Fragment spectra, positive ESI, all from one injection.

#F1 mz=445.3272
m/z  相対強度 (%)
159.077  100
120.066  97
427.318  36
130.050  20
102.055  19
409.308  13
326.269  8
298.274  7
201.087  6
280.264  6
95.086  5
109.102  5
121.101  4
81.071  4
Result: C23H45N2O6+; most likely C23H44N2O6 as [M+H]+. No structure assigned. Likely class: Carboxylic acids and derivatives. RT 631 s.
Annotated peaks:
- 427.318 C23H43N2O5+ (loss of H2O)
- 409.308 C23H41N2O4+ (loss of 2 H2O)
- 298.274 C18H36NO2+
- 280.264 C18H34NO+
- 201.087 C8H13N2O4+
- 159.077 C6H11N2O3+
- 130.050 C5H8NO3+
- 120.066 C4H10NO3+
- 109.102 C8H13+
- 102.055 C4H8NO2+
- 95.086 C7H11+

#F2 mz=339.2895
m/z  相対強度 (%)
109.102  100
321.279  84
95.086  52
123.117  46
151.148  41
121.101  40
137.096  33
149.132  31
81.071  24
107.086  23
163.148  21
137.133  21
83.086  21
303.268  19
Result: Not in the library, but it fragments like FA 18:2 offset by +58.0419 = +C3H6O. That gives C21H38O3 ([M+H]+). The scaffold is a hypothesis. RT 645 s.
Annotated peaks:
- 321.279 C21H37O2+ (loss of H2O)
- 163.148 C12H19+
- 151.148 C11H19+
- 149.132 C11H17+
- 137.133 C10H17+
- 137.096 C9H13O+
- 123.117 C9H15+
- 121.101 C9H13+
- 109.102 C8H13+
- 107.086 C8H11+
- 95.086 C7H11+
- 83.086 C6H11+
- 81.071 C6H9+

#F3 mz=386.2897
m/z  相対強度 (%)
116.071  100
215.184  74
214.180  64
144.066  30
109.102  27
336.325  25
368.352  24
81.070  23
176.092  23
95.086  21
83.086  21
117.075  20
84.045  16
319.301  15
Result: C21H40NO5+; most likely C21H39NO5 as [M+H]+. No structure assigned. Likely class: Carboxylic acids and derivatives. RT 656 s.
Chance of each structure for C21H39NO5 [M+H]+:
- 0.21 dimethyl 2-(tetradecanoylamino)pentanedioate, CCCCCCCCCCCCCC(=O)NC(CCC(=O)OC)C(=O)OC
- 0.79 none of these
Annotated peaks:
- 214.180 C12H24NO2+
- 176.092 C7H14NO4+
- 144.066 C6H10NO3+
- 116.071 C5H10NO2+
- 109.102 C8H13+
- 95.086 C7H11+
- 84.045 C4H6NO+
- 83.086 C6H11+
- 81.070 C6H9+

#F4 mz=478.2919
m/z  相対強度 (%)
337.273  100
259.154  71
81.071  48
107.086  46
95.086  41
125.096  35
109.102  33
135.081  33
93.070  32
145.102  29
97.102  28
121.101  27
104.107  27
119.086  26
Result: Lipid: LPE 18:2 (C23H44NO7P, [M+H]+). RT 601 s.
Annotated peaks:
- 145.102 C11H13+
- 135.081 C9H11O+
- 125.096 C8H13O+
- 121.101 C9H13+
- 119.086 C9H11+
- 109.102 C8H13+
- 107.086 C8H11+
- 97.102 C7H13+
- 95.086 C7H11+
- 93.070 C7H9+
- 81.071 C6H9+

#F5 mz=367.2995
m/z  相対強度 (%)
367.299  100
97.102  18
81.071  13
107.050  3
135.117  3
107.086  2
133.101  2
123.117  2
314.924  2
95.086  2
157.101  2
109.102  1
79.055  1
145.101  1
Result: Ion formula C26H39O+; adduct and structure open. Likely class: Steroids and steroid derivatives. RT 760 s.
Chance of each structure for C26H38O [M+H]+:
- 0.22 CC(C)C=CC(C)C1CCC2C3C=CC4=CC(=O)CCC4(C)C3CCC12C
- 0.07 CC(C)C=CC(C)C1CCC2C3C(=O)C=C4C=CCCC4(C)C3CCC12C (in silico)
- 0.71 none of these
Annotated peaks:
- 367.299 precursor
- 157.101 C12H13+
- 145.101 C11H13+
- 135.117 C10H15+
- 133.101 C10H13+
- 123.117 C9H15+
- 109.102 C8H13+
- 107.086 C8H11+
- 107.050 C7H7O+
- 97.102 C7H13+
- 95.086 C7H11+
- 81.071 C6H9+
- 79.055 C6H7+

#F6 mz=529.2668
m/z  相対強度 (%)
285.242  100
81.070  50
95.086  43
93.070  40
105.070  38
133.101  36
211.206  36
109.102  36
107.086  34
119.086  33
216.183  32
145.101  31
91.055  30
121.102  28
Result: Ion formula C23H45O11S+; adduct and structure open. Another ion of the same compound would help confirm this. RT 583 s.
Annotated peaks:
- 285.242 C17H33O3+
- 211.206 C14H27O+
- 145.101 C11H13+
- 133.101 C10H13+
- 121.102 C9H13+
- 119.086 C9H11+
- 109.102 C8H13+
- 107.086 C8H11+
- 105.070 C8H9+
- 95.086 C7H11+
- 93.070 C7H9+
- 91.055 C7H7+
- 81.070 C6H9+

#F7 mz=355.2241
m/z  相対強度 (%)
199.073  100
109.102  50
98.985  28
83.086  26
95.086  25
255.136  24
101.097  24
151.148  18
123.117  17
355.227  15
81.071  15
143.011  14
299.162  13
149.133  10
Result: C16H36O6P+; most likely C16H35O6P as [M+H]+. No structure assigned. Likely class: Organic phosphoric acids and derivatives. RT 621 s.
Chance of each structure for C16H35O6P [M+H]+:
- 0.22 CCCCOCCOP(=O)(OCCCC)OCCOCCCC (in silico)
- 0.78 none of these
Annotated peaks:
- 355.227 precursor
- 255.136 C10H24O5P+
- 199.073 C6H16O5P+
- 151.148 C11H19+
- 149.133 C11H17+
- 143.011 C2H8O5P+
- 123.117 C9H15+
- 109.102 C8H13+
- 101.097 C6H13O+
- 98.985 H4O4P+
- 95.086 C7H11+
- 83.086 C6H11+
- 81.071 C6H9+

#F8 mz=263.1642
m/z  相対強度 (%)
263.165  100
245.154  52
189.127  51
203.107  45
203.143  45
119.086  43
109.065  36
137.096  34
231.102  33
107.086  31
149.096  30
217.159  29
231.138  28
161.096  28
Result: Level 3: related to the [M+H-H2O]+ ion of Walleminone, C=C1CC(O)C(O)C(C)C(=O)CC2C1CC2(C)C, with +CO (+27.9949 Da). Ion formula C16H23O3+. Treat the relationship as a lead only. RT 555 s.
Annotated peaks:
- 263.165 precursor
- 245.154 C16H21O2+ (loss of H2O)
- 217.159 C15H21O+ (loss of CH2O2)
- 203.143 C14H19O+ (loss of C2H4O2)
- 203.107 C13H15O2+ (loss of C3H8O)
- 189.127 C13H17O+ (loss of C3H6O2)
- 161.096 C11H13O+
- 149.096 C10H13O+
- 137.096 C9H13O+
- 119.086 C9H11+
- 109.065 C7H9O+
- 107.086 C8H11+

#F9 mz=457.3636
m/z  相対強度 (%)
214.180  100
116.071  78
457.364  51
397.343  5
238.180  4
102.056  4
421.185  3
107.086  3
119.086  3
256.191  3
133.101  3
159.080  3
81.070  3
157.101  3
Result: C25H49N2O5+; most likely C25H48N2O5 as [M+H]+. No structure assigned. RT 559 s.
Annotated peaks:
- 457.364 precursor
- 397.343 C23H45N2O3+ (loss of C2H4O2)
- 238.180 C14H24NO2+
- 214.180 C12H24NO2+
- 116.071 C5H10NO2+

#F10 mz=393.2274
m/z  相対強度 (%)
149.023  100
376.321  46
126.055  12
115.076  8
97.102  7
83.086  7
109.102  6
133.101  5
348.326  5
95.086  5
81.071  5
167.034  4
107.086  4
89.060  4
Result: C22H33O6+; most likely C22H32O6 as [M+H]+. No structure assigned. RT 635 s.
Annotated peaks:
- 167.034 C8H7O4+
- 149.023 C8H5O3+
- 133.101 C10H13+
- 115.076 C6H11O2+
- 109.102 C8H13+
- 107.086 C8H11+
- 97.102 C7H13+
- 95.086 C7H11+
- 83.086 C6H11+
- 81.071 C6H9+

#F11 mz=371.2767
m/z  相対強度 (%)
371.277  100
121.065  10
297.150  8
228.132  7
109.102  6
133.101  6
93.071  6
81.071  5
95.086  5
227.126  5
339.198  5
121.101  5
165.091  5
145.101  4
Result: C19H40NaO5+; most likely C19H40O5 as [M+Na]+. No structure assigned. Likely class: Organooxygen compounds. Another ion of the same compound would help confirm this. RT 639 s.
Annotated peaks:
- 371.277 precursor
- 227.126 C10H20NaO4+
- 145.101 C11H13+
- 133.101 C10H13+
- 121.101 C9H13+
- 121.065 C8H9O+
- 109.102 C8H13+
- 95.086 C7H11+
- 93.071 C7H9+
- 81.071 C6H9+

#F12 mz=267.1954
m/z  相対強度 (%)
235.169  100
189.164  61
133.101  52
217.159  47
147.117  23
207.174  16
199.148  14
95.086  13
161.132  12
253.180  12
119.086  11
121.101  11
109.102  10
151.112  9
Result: Level 3: related to the [M+H]+ ion of Methyl jasmonate, CCC=CCC1C(=O)CCC1CC(=O)OC, with +C3H6 (+42.0470 Da). Likely C16H26O3, observed as [M+H]+. The link is tentative. RT 603 s.
Annotated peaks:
- 235.169 C15H23O2+ (loss of CH4O)
- 217.159 C15H21O+ (loss of CH6O2)
- 207.174 C14H23O+ (loss of C2H4O2)
- 189.164 C14H21+ (loss of C2H6O3)
- 161.132 C12H17+
- 151.112 C10H15O+
- 147.117 C11H15+
- 133.101 C10H13+
- 121.101 C9H13+
- 119.086 C9H11+
- 109.102 C8H13+
- 95.086 C7H11+

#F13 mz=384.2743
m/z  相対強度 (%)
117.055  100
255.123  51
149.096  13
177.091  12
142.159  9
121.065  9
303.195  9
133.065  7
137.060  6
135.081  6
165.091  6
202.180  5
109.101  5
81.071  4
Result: C21H38NO5+; most likely C21H34O5 as [M+NH4]+. No structure assigned. Likely class: Benzene and substituted derivatives. RT 647 s.
Chance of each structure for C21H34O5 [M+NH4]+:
- 0.17 COC(=O)COCCOCCOc1ccc(C(C)(C)CC(C)(C)C)cc1 (in silico)
- 0.83 none of these
Annotated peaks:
- 255.123 C13H19O5+
- 202.180 C11H24NO2+
- 177.091 C11H13O2+
- 165.091 C10H13O2+
- 149.096 C10H13O+
- 137.060 C8H9O2+
- 135.081 C9H11O+
- 133.065 C9H9O+
- 121.065 C8H9O+
- 117.055 C5H9O3+
- 109.101 C8H13+
- 81.071 C6H9+

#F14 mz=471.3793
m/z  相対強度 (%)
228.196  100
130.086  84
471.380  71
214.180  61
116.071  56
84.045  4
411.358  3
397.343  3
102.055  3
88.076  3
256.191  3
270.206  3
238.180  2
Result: Ion formula probably C26H51N2O5+. Likely class: Carboxylic acids and derivatives. RT 584 s.
Annotated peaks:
- 471.380 precursor
- 228.196 C13H26NO2+
- 214.180 C12H24NO2+
- 130.086 C6H12NO2+
- 116.071 C5H10NO2+
- 84.045 C4H6NO+

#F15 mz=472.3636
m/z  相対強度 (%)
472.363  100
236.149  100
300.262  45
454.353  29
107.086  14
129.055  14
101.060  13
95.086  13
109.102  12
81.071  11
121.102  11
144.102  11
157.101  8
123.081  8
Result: LDGTS 16:1, C26H49NO6, [M+H]+; lyso-DGTS or lyso-DGTA betaine lipid by its class-specific fragments. RT 610 s.
Annotated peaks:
- 472.363 precursor
- 454.353 C26H48NO5+ (loss of H2O)
- 236.149 C10H22NO5+
- 157.101 C12H13+
- 144.102 C7H14NO2+
- 129.055 C6H9O3+
- 123.081 C8H11O+
- 121.102 C9H13+
- 109.102 C8H13+
- 107.086 C8H11+
- 101.060 C5H9O2+
- 95.086 C7H11+
- 81.071 C6H9+

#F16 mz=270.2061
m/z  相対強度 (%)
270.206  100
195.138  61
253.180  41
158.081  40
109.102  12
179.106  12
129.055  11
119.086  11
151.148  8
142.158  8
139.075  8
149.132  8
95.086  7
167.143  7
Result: Ion formula C15H28NO3+; adduct and structure open. RT 572 s.
Annotated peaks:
- 270.206 precursor
- 253.180 C15H25O3+ (loss of NH3)
- 195.138 C12H19O2+ (loss of C3H9NO)
- 167.143 C11H19O+
- 158.081 C7H12NO3+
- 151.148 C11H19+
- 149.132 C11H17+
- 139.075 C8H11O2+
- 129.055 C6H9O3+
- 119.086 C9H11+
- 109.102 C8H13+
- 95.086 C7H11+

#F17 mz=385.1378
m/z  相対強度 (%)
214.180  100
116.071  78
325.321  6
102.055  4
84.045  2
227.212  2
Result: Not annotated. RT 562 s.

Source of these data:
Source given for the study: environmental samples
Instrument: Q Exactive
Preparation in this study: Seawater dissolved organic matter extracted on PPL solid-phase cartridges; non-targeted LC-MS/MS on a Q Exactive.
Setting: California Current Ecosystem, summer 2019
Extract: PPL solid-phase extraction
Material: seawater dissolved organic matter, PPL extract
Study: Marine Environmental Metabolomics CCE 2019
